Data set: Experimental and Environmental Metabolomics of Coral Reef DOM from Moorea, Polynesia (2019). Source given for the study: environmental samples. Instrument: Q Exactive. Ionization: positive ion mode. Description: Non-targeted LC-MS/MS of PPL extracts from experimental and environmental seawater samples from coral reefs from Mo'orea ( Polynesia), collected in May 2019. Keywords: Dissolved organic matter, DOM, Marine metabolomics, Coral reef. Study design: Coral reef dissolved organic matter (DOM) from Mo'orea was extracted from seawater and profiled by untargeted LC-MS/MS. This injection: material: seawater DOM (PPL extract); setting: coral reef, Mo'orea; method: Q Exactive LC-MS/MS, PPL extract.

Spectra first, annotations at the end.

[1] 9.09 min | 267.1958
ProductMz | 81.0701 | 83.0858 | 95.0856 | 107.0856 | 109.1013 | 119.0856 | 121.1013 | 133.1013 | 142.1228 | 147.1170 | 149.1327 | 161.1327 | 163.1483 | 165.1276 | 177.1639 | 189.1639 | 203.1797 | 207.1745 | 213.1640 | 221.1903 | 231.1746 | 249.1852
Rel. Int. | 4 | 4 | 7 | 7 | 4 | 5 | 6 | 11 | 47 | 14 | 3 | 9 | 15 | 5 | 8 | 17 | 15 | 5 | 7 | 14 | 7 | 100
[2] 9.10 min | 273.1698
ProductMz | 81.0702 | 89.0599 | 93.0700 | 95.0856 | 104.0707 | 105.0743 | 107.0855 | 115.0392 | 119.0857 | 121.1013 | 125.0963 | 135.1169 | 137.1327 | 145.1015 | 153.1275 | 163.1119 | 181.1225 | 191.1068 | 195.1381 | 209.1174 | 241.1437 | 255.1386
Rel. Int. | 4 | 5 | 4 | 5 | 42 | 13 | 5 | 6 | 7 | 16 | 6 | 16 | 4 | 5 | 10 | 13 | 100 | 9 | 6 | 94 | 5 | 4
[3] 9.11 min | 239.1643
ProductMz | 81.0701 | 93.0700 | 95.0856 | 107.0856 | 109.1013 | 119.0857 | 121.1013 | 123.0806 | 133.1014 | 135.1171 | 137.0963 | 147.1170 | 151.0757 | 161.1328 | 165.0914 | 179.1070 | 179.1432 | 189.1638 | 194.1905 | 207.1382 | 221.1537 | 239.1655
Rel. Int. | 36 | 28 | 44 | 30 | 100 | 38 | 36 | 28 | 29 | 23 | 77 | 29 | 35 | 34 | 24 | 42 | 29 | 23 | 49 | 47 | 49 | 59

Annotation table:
1 (267.1958): C16H27O3+; most likely C16H26O3 as [M+H]+. No structure assigned.
Peak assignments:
- 249.1852 C16H25O2+
- 231.1746 C16H23O+
- 221.1903 C15H25O+
- 213.1640 C16H21+
- 207.1745 C14H23O+
- 203.1797 C15H23+
- 189.1639 C14H21+
- 177.1639 C13H21+
- 165.1276 C11H17O+
- 163.1483 C12H19+
- 161.1327 C12H17+
- 147.1170 C11H15+
- 133.1013 C10H13+
- 121.1013 C9H13+
- 119.0856 C9H11+
- 109.1013 C8H13+
- 107.0856 C8H11+
- 95.0856 C7H11+
- 81.0701 C6H9+
2 (273.1698): C14H25O5+; most likely C14H24O5 as [M+H]+. No structure assigned.
Peak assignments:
- 241.1437 C13H21O4+
- 209.1174 C12H17O3+
- 195.1381 C12H19O2+
- 191.1068 C12H15O2+
- 181.1225 C11H17O2+
- 163.1119 C11H15O+
- 153.1275 C10H17O+
- 145.1015 C11H13+
- 135.1169 C10H15+
- 125.0963 C8H13O+
- 121.1013 C9H13+
- 119.0857 C9H11+
- 115.0392 C5H7O3+
- 107.0855 C8H11+
- 95.0856 C7H11+
- 89.0599 C4H9O2+
3 (239.1643): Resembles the [M+H-H2O]+ spectrum of 5-hydroxyculmorin (CC1(C)C(O)CCC2(C)C3C(O)CC2(C)C(O)C31, m/z 237.1849); the precursor differs by +O -CH2. That gives C14H23O3+. Treat the relationship as a lead only.
Peak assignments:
- 239.1655 C14H23O3+ precursor
- 221.1537 C14H21O2+
- 179.1432 C12H19O+
- 179.1070 C11H15O2+
- 165.0914 C10H13O2+
- 161.1328 C12H17+
- 151.0757 C9H11O2+
- 147.1170 C11H15+
- 137.0963 C9H13O+
- 135.1171 C10H15+
- 133.1014 C10H13+
- 123.0806 C8H11O+
- 121.1013 C9H13+
- 119.0857 C9H11+
- 109.1013 C8H13+
- 107.0856 C8H11+
- 95.0856 C7H11+
- 93.0700 C7H9+
- 81.0701 C6H9+
